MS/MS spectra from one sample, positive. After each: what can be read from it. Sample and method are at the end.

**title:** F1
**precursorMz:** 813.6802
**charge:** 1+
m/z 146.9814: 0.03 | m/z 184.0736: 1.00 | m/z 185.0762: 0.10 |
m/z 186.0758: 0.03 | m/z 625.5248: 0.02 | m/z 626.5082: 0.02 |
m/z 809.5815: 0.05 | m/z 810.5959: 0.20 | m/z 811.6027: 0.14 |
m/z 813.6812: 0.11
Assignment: Likely formula C47H93N2O6P ([M+H]+, ion C47H94N2O6P+). Likely class: Sphingolipids. (p = 0.94). Eluted at 12.5 min.

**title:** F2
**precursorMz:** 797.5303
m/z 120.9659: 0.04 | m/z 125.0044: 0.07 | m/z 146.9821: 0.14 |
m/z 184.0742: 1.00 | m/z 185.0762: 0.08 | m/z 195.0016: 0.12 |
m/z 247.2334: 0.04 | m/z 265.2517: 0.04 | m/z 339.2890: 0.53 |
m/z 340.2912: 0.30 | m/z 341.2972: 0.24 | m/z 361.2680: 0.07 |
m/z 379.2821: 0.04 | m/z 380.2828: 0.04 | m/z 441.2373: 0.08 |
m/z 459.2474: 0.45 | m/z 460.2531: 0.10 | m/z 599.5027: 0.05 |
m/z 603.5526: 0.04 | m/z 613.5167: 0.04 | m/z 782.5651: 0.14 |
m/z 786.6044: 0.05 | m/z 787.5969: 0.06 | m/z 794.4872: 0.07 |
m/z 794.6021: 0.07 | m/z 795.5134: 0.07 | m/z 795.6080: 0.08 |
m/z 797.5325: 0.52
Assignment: Not annotated. Eluted at 12.5 min.

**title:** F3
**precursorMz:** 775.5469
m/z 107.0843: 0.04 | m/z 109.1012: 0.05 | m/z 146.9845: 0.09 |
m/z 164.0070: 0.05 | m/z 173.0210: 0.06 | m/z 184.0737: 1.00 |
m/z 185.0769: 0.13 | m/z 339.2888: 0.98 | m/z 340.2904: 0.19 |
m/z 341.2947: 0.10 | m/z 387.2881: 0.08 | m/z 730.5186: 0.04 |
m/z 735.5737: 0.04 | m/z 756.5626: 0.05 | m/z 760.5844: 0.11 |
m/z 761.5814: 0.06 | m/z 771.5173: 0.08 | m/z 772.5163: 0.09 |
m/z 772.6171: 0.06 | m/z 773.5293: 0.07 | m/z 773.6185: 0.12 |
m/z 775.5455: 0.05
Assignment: No annotation. Eluted at 12.5 min.

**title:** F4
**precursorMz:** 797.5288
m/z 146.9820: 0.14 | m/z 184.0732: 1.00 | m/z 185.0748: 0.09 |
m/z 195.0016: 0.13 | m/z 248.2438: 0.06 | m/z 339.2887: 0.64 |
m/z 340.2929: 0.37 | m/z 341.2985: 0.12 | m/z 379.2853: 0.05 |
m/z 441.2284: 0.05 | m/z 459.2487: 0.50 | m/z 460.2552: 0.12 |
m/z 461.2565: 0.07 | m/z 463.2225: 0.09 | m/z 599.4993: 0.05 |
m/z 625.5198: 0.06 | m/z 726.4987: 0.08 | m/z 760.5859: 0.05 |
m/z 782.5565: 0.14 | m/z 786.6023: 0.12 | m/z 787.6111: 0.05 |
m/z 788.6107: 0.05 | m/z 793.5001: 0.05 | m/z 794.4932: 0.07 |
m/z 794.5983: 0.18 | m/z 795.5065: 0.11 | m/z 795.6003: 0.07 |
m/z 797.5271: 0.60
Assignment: Unknown. Eluted at 12.5 min.

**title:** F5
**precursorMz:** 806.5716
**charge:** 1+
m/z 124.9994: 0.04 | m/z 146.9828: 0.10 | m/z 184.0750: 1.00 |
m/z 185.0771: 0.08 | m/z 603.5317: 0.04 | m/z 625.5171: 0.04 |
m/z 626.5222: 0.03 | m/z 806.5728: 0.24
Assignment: Likely formula C46H80NO8P ([M+H]+, ion C46H81NO8P+). Likely class: Glycerophospholipids. (p = 0.91). Eluted at 12.6 min.

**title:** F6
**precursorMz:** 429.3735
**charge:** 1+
m/z 135.0833: 0.08 | m/z 137.0961: 0.05 "C9H13O+" | m/z 149.0973: 0.13 "C10H13O+" |
m/z 163.1089: 0.13 | m/z 165.0910: 0.55 "C10H13O2+" | m/z 166.0937: 0.11 |
m/z 175.1132: 0.08 "C12H15O+" | m/z 177.0907: 0.14 "C11H13O2+" | m/z 177.1311: 0.06 |
m/z 191.1074: 0.17 "C12H15O2+" | m/z 201.1262: 0.05 "C14H17O+" | m/z 205.1229: 0.17 "C13H17O2+" |
m/z 219.1380: 0.05 "C14H19O2+" | m/z 226.9536: 0.07 | m/z 275.2083: 0.05 |
m/z 294.9383: 0.05 | m/z 317.2494: 0.07 "C21H33O2+" | m/z 411.3617: 0.05 "C29H47O+ (H2O lost)" |
m/z 429.3711: 1.00 "C29H49O2+ (precursor)"
Assignment: Best ion formula, uncertain: C29H49O2+. Likely class: Prenol lipids. (p = 0.69). Eluted at 12.6 min.

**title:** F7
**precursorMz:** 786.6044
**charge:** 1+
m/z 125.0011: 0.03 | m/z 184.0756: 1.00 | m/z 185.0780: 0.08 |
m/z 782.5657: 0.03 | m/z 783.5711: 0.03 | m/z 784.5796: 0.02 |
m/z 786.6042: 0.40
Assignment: Level 3: PC 36:2 | C44H84NO8P | [M+H]+. Sum composition; the individual chains are not resolved. Eluted at 12.7 min.

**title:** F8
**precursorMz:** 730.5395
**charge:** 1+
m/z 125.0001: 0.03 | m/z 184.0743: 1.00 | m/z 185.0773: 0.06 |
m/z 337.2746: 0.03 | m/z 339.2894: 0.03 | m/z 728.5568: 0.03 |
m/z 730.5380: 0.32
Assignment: Level 3: PC 32:2 | C40H76NO8P | [M+H]+. Eluted at 12.7 min.

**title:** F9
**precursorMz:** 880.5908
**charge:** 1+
m/z 123.1196: 0.07 | m/z 146.9815: 0.13 | m/z 184.0727: 0.37 |
m/z 185.0788: 0.09 | m/z 265.2518: 0.08 "C18H33O+" | m/z 283.0197: 0.07 "C8H12O9P+" |
m/z 286.9880: 0.05 | m/z 339.2800: 0.05 | m/z 554.5513: 0.06 "C35H72NO3+" |
m/z 555.5376: 0.06 "C35H71O4+" | m/z 603.5337: 1.00 "C39H71O4+" | m/z 604.5360: 0.35 |
m/z 605.5353: 0.11 | m/z 626.5037: 0.05 | m/z 750.5192: 0.05 |
m/z 808.5835: 0.08 | m/z 810.6105: 0.05 | m/z 876.5714: 0.06 |
m/z 877.6930: 0.06 | m/z 878.7032: 0.11
Assignment: The ion is C45H87NO13P+. Likely class: Glycerophospholipids. (p = 0.92). Eluted at 12.7 min.

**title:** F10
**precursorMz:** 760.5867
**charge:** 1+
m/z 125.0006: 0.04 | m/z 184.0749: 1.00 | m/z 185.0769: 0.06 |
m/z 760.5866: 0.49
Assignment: [M+H]+ of PC 34:1, C42H82NO8P (rule-based lipid annotation). Eluted at 12.7 min.

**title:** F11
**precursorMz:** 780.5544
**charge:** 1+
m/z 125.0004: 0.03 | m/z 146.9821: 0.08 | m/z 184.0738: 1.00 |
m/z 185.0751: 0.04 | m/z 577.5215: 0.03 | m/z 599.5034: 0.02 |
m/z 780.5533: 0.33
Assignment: Likely formula C44H78NO8P ([M+H]+, ion C44H79NO8P+). Likely class: Glycerophospholipids. (p = 0.97). Eluted at 12.7 min.

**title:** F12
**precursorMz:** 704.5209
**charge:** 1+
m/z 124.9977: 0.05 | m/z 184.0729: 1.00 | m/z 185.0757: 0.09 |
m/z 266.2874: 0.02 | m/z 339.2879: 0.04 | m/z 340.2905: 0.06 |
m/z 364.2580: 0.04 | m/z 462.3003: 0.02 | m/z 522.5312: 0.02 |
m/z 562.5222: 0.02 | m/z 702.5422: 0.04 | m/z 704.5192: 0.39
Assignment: [M+H]+ of PC 30:1, C38H74NO8P (rule-based lipid annotation). Eluted at 12.8 min.

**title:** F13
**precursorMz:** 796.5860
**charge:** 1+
m/z 146.9814: 0.05 | m/z 167.9839: 0.05 | m/z 184.0728: 1.00 |
m/z 185.0748: 0.07 | m/z 265.2545: 0.04 "C18H33O+" | m/z 337.2725: 0.08 "C21H37O3+" |
m/z 339.2852: 0.15 | m/z 340.2920: 0.08 | m/z 341.3017: 0.07 |
m/z 437.1980: 0.05 | m/z 459.2462: 0.10 | m/z 461.2545: 0.06 |
m/z 462.2624: 0.04 "C22H41NO7P+" | m/z 603.5314: 0.05 | m/z 627.5256: 0.05 |
m/z 655.5632: 0.27 "C43H75O4+" | m/z 656.5673: 0.12 | m/z 657.5564: 0.05 "C39H78O5P+" |
m/z 760.5818: 0.05 | m/z 782.5601: 0.13 | m/z 783.5681: 0.06 |
m/z 786.5925: 0.07 | m/z 787.5880: 0.05 | m/z 792.5610: 0.04 |
m/z 793.4869: 0.08 | m/z 794.4974: 0.07 | m/z 794.5963: 0.10 |
m/z 796.5919: 0.19 "C45H83NO8P+ (precursor)"
Assignment: The ion is C45H83NO8P+. Likely class: Glycerophospholipids. (p = 0.97). Eluted at 12.8 min.

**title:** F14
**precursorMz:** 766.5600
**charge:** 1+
m/z 121.1026: 0.02 | m/z 123.1168: 0.03 | m/z 184.0737: 0.17 |
m/z 185.0763: 0.02 | m/z 198.9738: 0.02 | m/z 239.2372: 0.05 "C16H31O+" |
m/z 265.2526: 0.06 "C18H33O+" | m/z 313.2735: 0.03 | m/z 339.2896: 0.07 "C21H39O3+" |
m/z 340.2927: 0.02 | m/z 577.5206: 1.00 "C37H69O4+" | m/z 578.5227: 0.38 |
m/z 579.5241: 0.09 | m/z 623.5002: 0.04 | m/z 762.5876: 0.04
Assignment: The ion is C40H81NO10P+. Likely class: Glycerophospholipids. (p = 0.99). Eluted at 12.8 min.

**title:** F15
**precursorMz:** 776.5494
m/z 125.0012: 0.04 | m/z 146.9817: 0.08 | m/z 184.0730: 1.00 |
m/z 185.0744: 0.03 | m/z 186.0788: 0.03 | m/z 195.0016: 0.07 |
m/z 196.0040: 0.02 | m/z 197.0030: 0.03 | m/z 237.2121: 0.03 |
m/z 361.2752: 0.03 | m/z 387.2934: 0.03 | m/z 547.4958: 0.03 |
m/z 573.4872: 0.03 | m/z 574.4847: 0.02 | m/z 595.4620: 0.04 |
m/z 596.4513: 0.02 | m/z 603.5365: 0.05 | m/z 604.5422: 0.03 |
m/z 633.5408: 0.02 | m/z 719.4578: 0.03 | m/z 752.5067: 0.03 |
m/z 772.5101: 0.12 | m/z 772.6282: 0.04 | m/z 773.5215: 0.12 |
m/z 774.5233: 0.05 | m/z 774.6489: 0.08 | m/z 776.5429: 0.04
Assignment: No annotation. Eluted at 13.0 min.

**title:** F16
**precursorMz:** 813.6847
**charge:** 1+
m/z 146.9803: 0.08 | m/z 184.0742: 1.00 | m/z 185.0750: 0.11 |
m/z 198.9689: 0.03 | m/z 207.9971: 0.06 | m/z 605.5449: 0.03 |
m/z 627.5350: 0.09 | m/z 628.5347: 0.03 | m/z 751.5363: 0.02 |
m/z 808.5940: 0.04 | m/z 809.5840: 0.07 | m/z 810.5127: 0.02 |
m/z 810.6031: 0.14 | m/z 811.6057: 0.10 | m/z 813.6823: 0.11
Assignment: Likely formula C47H93N2O6P ([M+H]+, ion C47H94N2O6P+). Likely class: Sphingolipids. (p = 0.93). Eluted at 13.0 min.

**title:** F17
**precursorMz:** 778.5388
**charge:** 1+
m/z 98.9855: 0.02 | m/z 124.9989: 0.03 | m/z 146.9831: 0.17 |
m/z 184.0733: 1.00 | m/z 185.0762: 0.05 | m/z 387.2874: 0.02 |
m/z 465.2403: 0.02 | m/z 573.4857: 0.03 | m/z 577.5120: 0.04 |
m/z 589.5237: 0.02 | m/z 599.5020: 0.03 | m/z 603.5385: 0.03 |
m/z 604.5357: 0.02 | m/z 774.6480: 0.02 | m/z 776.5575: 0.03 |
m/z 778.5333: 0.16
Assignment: Lipid PC 36:6 (C44H76NO8P, [M+H]+); chains and positions are not fixed. (p = 0.95). Eluted at 13.1 min.

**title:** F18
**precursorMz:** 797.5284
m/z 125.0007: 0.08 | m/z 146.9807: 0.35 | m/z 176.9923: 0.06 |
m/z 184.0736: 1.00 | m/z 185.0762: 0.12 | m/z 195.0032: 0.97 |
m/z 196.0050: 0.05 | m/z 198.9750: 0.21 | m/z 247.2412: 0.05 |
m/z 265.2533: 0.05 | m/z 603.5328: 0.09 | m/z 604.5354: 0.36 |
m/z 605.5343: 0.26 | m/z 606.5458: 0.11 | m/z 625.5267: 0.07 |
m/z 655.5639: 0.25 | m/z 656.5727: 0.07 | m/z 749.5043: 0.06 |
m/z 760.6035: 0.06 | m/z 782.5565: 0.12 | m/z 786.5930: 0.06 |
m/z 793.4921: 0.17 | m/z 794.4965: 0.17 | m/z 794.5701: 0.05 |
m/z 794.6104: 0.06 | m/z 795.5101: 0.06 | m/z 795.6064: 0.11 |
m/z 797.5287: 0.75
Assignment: Not annotated. Eluted at 13.1 min.

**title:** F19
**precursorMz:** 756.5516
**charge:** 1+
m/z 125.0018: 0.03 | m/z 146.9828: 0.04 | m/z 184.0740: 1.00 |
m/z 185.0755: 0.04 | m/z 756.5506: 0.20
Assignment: Likely formula C42H78NO8P ([M+H]+, ion C42H79NO8P+). Likely class: Glycerophospholipids. (p = 0.98). Eluted at 13.1 min.

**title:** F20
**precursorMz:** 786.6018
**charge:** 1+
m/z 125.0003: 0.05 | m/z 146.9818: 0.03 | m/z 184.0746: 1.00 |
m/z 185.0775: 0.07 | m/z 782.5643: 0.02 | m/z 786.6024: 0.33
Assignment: The ion is C44H85NO8P+. Likely class: Glycerophospholipids. (p = 1.00). Eluted at 13.2 min.

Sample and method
Organism: Homo sapiens
MS platform: maXis
Study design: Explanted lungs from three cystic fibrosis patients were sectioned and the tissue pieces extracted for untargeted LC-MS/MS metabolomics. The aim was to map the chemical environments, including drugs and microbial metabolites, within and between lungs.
Clinical group: cystic fibrosis
Material: lung tissue
Extract: ethyl acetate:methanol:water 2:2:1
Project: Cystic Fibrosis Human lung tissue
